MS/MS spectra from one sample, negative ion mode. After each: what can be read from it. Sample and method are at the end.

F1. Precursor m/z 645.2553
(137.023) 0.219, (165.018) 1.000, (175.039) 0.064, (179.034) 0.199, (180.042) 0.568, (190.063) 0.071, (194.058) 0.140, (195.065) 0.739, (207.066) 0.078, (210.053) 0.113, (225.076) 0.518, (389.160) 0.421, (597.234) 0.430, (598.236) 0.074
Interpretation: Likely formula C33H42O13 ([M-H]-, ion C33H41O13-). CE 27.5.
Peak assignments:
- 165.018 C8H5O4-
- 175.039 C10H7O3-
- 179.034 C9H7O4-
- 180.042 C9H8O4-•
- 194.058 C10H10O4-•
- 195.065 C10H11O4-
- 207.066 C11H11O4-
- 210.053 C10H10O5-•
- 225.076 C11H13O5-
- 389.160 C21H25O7-
- 597.234 C32H37O11- (CH4O2 lost)

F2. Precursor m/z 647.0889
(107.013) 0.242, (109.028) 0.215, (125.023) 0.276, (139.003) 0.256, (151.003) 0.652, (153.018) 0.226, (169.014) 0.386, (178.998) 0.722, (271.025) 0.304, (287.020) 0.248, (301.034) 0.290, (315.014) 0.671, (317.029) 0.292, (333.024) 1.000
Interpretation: Likely formula C28H24O18 ([M-H]-, ion C28H23O18-). CE 27.5.
Peak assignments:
- 169.014 C7H5O5-
- 333.024 C15H9O9-

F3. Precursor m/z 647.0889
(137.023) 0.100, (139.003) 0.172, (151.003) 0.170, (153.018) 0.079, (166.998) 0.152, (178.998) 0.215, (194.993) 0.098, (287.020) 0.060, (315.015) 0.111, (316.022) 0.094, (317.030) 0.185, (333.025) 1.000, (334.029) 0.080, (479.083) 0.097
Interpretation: Likely formula C28H24O18 ([M-H]-, ion C28H23O18-). CE 27.5.
Peak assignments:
- 137.023 C7H5O3-
- 153.018 C7H5O4-
- 317.030 C15H9O8-
- 333.025 C15H9O9-
- 479.083 C21H19O13-

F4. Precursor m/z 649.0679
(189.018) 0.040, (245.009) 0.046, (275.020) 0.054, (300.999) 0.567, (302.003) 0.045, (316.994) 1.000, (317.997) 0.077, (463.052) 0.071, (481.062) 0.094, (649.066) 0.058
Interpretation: Likely formula C27H22O19 ([M-H]-, ion C27H21O19-). CE 27.5.
Peak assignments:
- 275.020 C13H7O7-
- 463.052 C20H15O13-
- 481.062 C20H17O14-
- 649.066 precursor

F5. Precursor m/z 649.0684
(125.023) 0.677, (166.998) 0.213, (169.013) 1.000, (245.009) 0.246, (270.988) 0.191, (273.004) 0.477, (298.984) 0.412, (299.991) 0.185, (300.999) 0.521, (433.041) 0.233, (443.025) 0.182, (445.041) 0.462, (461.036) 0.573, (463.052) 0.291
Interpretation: Likely formula C27H22O19 ([M-H]-, ion C27H21O19-). CE 27.5.
Peak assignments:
- 169.013 C7H5O5-
- 433.041 C19H13O12-
- 443.025 C20H11O12-
- 445.041 C20H13O12-
- 461.036 C20H13O13-
- 463.052 C20H15O13-

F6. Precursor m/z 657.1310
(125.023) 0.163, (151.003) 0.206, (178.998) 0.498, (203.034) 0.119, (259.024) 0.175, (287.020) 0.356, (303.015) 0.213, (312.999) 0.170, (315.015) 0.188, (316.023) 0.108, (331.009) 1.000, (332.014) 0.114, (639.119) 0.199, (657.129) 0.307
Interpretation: Likely formula C27H30O19 ([M-H]-, ion C27H29O19-). Likely class: Flavonoids. CE 27.5.
Peak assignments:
- 203.034 C11H7O4-
- 259.024 C13H7O6-
- 316.023 C15H8O8-•
- 639.119 C27H27O18- (H2O lost)
- 657.129 precursor

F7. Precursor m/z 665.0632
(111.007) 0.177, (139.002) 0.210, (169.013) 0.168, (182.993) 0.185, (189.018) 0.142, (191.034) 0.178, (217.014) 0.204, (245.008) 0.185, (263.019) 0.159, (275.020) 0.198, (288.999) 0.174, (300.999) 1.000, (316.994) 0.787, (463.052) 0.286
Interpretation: Likely formula C27H22O20 ([M-H]-, ion C27H21O20-). Likely class: Tannins. CE 27.5.
Peak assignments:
- 169.013 C7H5O5-
- 191.034 C10H7O4-
- 263.019 C12H7O7-
- 275.020 C13H7O7-
- 463.052 C20H15O13-

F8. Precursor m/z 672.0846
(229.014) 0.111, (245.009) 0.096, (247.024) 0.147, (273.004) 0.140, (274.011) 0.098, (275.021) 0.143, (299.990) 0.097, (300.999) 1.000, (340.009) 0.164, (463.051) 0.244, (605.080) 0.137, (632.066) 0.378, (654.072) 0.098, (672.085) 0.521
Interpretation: Level 4: C29H14F3N9O8 | [M-H]-. CE 27.5.
Peak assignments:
- 632.066 C27H11F3N8O8-•
- 672.085 precursor

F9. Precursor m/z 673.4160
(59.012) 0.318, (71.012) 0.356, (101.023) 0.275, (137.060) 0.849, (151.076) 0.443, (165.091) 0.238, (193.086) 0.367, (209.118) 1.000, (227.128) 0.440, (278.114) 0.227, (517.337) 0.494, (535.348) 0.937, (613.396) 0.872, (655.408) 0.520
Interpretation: The ion is C35H61O12-. CE 27.5.
Peak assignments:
- 137.060 C8H9O2-
- 151.076 C9H11O2-
- 165.091 C10H13O2-
- 193.086 C11H13O3-
- 209.118 C12H17O3-
- 227.128 C12H19O4-
- 517.337 C27H49O9-
- 535.348 C27H51O10-
- 613.396 C33H57O10- (C2H4O2 lost)
- 655.408 C35H59O11- (H2O lost)

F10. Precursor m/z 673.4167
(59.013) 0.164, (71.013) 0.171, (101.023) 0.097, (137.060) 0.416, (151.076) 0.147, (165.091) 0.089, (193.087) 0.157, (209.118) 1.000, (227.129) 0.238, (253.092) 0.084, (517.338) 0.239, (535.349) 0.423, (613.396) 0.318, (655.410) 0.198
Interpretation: The ion is C35H61O12-. CE 27.5.
Peak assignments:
- 137.060 C8H9O2-
- 151.076 C9H11O2-
- 165.091 C10H13O2-
- 193.087 C11H13O3-
- 209.118 C12H17O3-
- 227.129 C12H19O4-
- 253.092 C9H17O8-
- 517.338 C27H49O9-
- 535.349 C27H51O10-
- 613.396 C33H57O10- (C2H4O2 lost)

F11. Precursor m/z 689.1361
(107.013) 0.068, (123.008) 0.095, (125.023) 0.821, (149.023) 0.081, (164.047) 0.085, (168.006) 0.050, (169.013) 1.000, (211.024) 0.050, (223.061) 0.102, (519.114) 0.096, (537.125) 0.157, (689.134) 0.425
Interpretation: Likely formula C31H30O18 ([M-H]-, ion C31H29O18-). CE 27.5.
Peak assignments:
- 169.013 C7H5O5-
- 211.024 C9H7O6-
- 223.061 C11H11O5-
- 519.114 C24H23O13-
- 537.125 C24H25O14-
- 689.134 precursor

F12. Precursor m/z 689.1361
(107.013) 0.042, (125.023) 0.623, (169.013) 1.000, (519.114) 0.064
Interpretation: Likely formula C31H30O18 ([M-H]-, ion C31H29O18-). CE 27.5.
Peak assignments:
- 169.013 C7H5O5-
- 519.114 C24H23O13-

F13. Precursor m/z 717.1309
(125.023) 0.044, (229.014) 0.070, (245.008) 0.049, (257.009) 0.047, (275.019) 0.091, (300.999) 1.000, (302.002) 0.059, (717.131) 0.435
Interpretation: Likely formula C32H30O19 ([M-H]-, ion C32H29O19-). Likely class: Tannins. CE 27.5.
Peak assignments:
- 125.023 C6H5O3-
- 275.019 C13H7O7-
- 717.131 precursor

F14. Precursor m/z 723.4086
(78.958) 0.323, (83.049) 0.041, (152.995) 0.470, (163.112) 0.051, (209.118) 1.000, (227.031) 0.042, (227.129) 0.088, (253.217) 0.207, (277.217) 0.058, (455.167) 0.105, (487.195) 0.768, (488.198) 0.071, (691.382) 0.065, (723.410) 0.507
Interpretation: Likely formula C35H65O13P ([M-H]-, ion C35H64O13P-). CE 27.5.
Peak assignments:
- 152.995 C3H6O5P-
- 209.118 C12H17O3-
- 227.129 C12H19O4-
- 253.217 C16H29O2-
- 277.217 C18H29O2-
- 487.195 C19H36O12P-
- 691.382 C34H60O12P- (CH4O lost)
- 723.410 precursor

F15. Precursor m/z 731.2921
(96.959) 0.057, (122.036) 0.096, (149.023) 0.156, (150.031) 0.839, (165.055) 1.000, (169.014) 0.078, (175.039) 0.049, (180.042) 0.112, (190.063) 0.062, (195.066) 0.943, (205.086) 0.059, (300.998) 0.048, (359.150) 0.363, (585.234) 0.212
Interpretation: Likely formula C37H48O15 ([M-H]-, ion C37H47O15-). CE 27.5.
Peak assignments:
- 149.023 C8H5O3-
- 150.031 C8H6O3-•
- 165.055 C9H9O3-
- 169.014 C7H5O5-
- 180.042 C9H8O4-•
- 195.066 C10H11O4-
- 205.086 C12H13O3-
- 359.150 C20H23O6-
- 585.234 C31H37O11-

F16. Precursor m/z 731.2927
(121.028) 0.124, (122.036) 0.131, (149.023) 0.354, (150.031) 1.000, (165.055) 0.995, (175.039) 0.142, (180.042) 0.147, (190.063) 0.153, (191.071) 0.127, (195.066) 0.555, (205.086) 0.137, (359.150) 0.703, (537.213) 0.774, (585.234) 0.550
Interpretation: Likely formula C37H48O15 ([M-H]-, ion C37H47O15-). CE 27.5.
Peak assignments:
- 149.023 C8H5O3-
- 150.031 C8H6O3-•
- 165.055 C9H9O3-
- 175.039 C10H7O3-
- 180.042 C9H8O4-•
- 190.063 C11H10O3-•
- 191.071 C11H11O3-
- 195.066 C10H11O4-
- 205.086 C12H13O3-
- 359.150 C20H23O6-
- 537.213 C30H33O9-
- 585.234 C31H37O11-

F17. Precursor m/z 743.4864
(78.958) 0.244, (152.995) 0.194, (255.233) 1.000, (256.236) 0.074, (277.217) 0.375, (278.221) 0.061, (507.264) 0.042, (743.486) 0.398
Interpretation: Level 3: PG 16:0_18:3 | C40H73O10P | [M-H]-. CE 27.5.
Peak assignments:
- 152.995 C3H6O5P-
- 255.233 C16H31O2-
- 277.217 C18H29O2-
- 743.486 precursor

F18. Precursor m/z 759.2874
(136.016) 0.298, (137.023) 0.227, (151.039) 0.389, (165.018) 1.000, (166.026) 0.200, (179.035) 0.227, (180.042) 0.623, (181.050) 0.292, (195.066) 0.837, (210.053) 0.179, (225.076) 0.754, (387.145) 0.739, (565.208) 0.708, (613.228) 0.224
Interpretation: Likely formula C38H48O16 ([M-H]-, ion C38H47O16-). Likely class: Lignan glycosides. CE 27.5.
Peak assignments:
- 151.039 C8H7O3-
- 165.018 C8H5O4-
- 166.026 C8H6O4-•
- 179.035 C9H7O4-
- 180.042 C9H8O4-•
- 181.050 C9H9O4-
- 195.066 C10H11O4-
- 210.053 C10H10O5-•
- 225.076 C11H13O5-
- 387.145 C21H23O7-
- 565.208 C31H33O10-
- 613.228 C32H37O12-

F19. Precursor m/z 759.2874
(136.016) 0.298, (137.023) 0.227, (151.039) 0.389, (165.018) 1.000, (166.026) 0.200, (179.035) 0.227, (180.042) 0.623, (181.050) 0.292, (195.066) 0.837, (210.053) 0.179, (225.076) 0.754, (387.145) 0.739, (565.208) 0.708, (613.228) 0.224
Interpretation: Likely formula C38H48O16 ([M-H]-, ion C38H47O16-). Likely class: Lignan glycosides. CE 27.5.
Peak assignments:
- 151.039 C8H7O3-
- 165.018 C8H5O4-
- 166.026 C8H6O4-•
- 179.035 C9H7O4-
- 180.042 C9H8O4-•
- 181.050 C9H9O4-
- 195.066 C10H11O4-
- 210.053 C10H10O5-•
- 225.076 C11H13O5-
- 387.145 C21H23O7-
- 565.208 C31H33O10-
- 613.228 C32H37O12-

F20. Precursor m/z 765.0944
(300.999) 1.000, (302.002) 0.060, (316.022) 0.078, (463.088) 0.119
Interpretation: Likely formula C35H26O20 ([M-H]-, ion C35H25O20-). CE 27.5.

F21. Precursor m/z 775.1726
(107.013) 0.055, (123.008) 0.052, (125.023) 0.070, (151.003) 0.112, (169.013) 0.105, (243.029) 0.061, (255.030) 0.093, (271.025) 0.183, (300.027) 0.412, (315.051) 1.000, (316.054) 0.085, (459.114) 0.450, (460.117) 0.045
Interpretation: The ion is C35H35O20-. CE 27.5.
Peak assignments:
- 169.013 C7H5O5-
- 243.029 C13H7O5-
- 300.027 C15H8O7-•
- 315.051 C16H11O7-
- 459.114 C19H23O13-

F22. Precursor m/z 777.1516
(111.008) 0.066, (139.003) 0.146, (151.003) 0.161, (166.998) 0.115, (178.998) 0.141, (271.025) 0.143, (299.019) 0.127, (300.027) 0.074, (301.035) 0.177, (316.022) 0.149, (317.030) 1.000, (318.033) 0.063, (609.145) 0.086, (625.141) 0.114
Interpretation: Likely formula C34H34O21 ([M-H]-, ion C34H33O21-). CE 27.5.
Peak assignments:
- 301.035 C15H9O7-
- 316.022 C15H8O8-•
- 317.030 C15H9O8-
- 609.145 C27H29O16-
- 625.141 C27H29O17-

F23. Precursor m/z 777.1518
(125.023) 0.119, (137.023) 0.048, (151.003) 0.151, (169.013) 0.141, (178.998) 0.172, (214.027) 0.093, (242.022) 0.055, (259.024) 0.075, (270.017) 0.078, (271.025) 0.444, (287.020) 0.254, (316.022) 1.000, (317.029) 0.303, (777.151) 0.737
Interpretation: Likely formula C34H34O21 ([M-H]-, ion C34H33O21-). CE 27.5.
Peak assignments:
- 169.013 C7H5O5-
- 259.024 C13H7O6-
- 316.022 C15H8O8-•
- 317.029 C15H9O8-
- 777.151 precursor

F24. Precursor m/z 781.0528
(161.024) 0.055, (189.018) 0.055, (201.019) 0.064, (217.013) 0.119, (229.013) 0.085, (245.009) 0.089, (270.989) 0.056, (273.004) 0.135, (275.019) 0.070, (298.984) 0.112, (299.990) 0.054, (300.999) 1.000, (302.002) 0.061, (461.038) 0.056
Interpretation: Likely formula C34H22O22 ([M-H]-, ion C34H21O22-). CE 27.5.
Peak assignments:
- 161.024 C9H5O3-
- 275.019 C13H7O7-

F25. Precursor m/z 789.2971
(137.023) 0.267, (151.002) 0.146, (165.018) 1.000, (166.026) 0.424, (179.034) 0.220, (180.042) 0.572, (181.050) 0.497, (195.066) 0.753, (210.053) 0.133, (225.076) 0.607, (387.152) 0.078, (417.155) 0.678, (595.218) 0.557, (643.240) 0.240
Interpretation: Likely formula C39H50O17 ([M-H]-, ion C39H49O17-). Likely class: Lignan glycosides. CE 27.5.
Candidates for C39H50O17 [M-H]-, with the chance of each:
- COc1cc(C(O)C(CO)Oc2c(OC)cc(C3OCC4C(c5cc(OC)c(OC6OC(C)C(O)C(O)C6O)c(OC)c5)OCC34)cc2OC)cc(OC)c1O (in silico), p=0.13
- COc1cc(C2OCC3C(c4cc(OC)c(OC(CO)C(O)c5cc(OC)c(OC6OC(C)C(O)C(O)C6O)c(OC)c5)c(OC)c4)OCC23)cc(OC)c1O (in silico), p=0.03
- something else, p=0.84
Peak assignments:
- 165.018 C8H5O4-
- 166.026 C8H6O4-•
- 179.034 C9H7O4-
- 180.042 C9H8O4-•
- 181.050 C9H9O4-
- 195.066 C10H11O4-
- 210.053 C10H10O5-•
- 225.076 C11H13O5-
- 387.152 C14H27O12-
- 417.155 C22H25O8-
- 595.218 C32H35O11-
- 643.240 C33H39O13-

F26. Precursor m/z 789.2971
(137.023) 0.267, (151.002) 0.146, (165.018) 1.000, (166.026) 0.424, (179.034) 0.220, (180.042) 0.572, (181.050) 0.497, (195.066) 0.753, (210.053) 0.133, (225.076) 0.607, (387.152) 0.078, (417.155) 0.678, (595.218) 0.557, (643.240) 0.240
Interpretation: Likely formula C39H50O17 ([M-H]-, ion C39H49O17-). Likely class: Lignan glycosides. CE 27.5.
Candidates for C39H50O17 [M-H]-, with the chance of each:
- COc1cc(C(O)C(CO)Oc2c(OC)cc(C3OCC4C(c5cc(OC)c(OC6OC(C)C(O)C(O)C6O)c(OC)c5)OCC34)cc2OC)cc(OC)c1O (in silico), p=0.13
- COc1cc(C2OCC3C(c4cc(OC)c(OC(CO)C(O)c5cc(OC)c(OC6OC(C)C(O)C(O)C6O)c(OC)c5)c(OC)c4)OCC23)cc(OC)c1O (in silico), p=0.03
- something else, p=0.84
Peak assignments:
- 165.018 C8H5O4-
- 166.026 C8H6O4-•
- 179.034 C9H7O4-
- 180.042 C9H8O4-•
- 181.050 C9H9O4-
- 195.066 C10H11O4-
- 210.053 C10H10O5-•
- 225.076 C11H13O5-
- 387.152 C14H27O12-
- 417.155 C22H25O8-
- 595.218 C32H35O11-
- 643.240 C33H39O13-

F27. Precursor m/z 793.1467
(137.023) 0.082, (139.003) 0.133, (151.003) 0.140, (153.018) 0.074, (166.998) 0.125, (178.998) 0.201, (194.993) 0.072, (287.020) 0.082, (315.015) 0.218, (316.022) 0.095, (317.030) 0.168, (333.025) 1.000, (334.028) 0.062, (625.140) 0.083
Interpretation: The ion is C34H33O22-. CE 27.5.
Peak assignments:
- 317.030 C15H9O8-
- 333.025 C15H9O9-
- 625.140 C27H29O17-

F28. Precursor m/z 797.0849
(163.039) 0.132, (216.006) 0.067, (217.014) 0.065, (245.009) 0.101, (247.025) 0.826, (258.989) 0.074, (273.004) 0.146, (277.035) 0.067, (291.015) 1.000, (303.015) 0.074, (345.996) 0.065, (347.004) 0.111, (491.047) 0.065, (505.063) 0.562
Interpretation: The ion is C35H25O22-. CE 27.5.
Peak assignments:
- 163.039 C9H7O3-
- 247.025 C12H7O6-
- 277.035 C13H9O7-
- 291.015 C13H7O8-
- 491.047 C21H15O14-
- 505.063 C22H17O14-

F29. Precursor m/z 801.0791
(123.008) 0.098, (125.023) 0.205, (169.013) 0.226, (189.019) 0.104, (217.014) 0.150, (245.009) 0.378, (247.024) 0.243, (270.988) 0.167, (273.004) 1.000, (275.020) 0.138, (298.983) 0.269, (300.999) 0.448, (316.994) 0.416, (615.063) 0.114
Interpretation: Likely formula C34H26O23 ([M-H]-, ion C34H25O23-). CE 27.5.
Peak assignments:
- 169.013 C7H5O5-
- 247.024 C12H7O6-
- 275.020 C13H7O7-
- 615.063 C27H19O17-

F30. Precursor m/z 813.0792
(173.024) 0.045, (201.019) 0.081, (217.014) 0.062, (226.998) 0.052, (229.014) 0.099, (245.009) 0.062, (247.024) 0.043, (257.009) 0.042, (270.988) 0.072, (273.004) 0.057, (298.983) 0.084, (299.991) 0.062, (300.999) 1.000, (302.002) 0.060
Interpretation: Likely formula C35H26O23 ([M-H]-, ion C35H25O23-). CE 27.5.
Peak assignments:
- 247.024 C12H7O6-

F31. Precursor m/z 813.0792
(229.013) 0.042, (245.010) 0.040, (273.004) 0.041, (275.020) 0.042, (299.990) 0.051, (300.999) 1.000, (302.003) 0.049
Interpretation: Likely formula C35H26O23 ([M-H]-, ion C35H25O23-). CE 27.5.
Peak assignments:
- 275.020 C13H7O7-

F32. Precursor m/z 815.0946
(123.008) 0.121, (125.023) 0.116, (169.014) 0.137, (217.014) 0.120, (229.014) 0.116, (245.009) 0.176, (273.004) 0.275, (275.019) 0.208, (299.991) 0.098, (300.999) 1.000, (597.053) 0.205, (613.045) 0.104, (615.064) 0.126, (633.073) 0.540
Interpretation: Likely formula C35H28O23 ([M-H]-, ion C35H27O23-). Likely class: Tannins. CE 27.5.
Peak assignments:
- 169.014 C7H5O5-
- 275.019 C13H7O7-
- 597.053 C27H17O16-
- 613.045 C27H17O17-
- 615.064 C27H19O17-
- 633.073 C27H21O18-

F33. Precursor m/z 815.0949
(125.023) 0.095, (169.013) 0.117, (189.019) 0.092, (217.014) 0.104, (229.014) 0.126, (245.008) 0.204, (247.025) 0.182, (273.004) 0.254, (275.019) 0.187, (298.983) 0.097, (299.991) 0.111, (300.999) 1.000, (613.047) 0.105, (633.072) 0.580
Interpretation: Likely formula C35H28O23 ([M-H]-, ion C35H27O23-). CE 27.5.
Peak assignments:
- 247.025 C12H7O6-
- 275.019 C13H7O7-
- 613.047 C27H17O17-
- 633.072 C27H21O18-
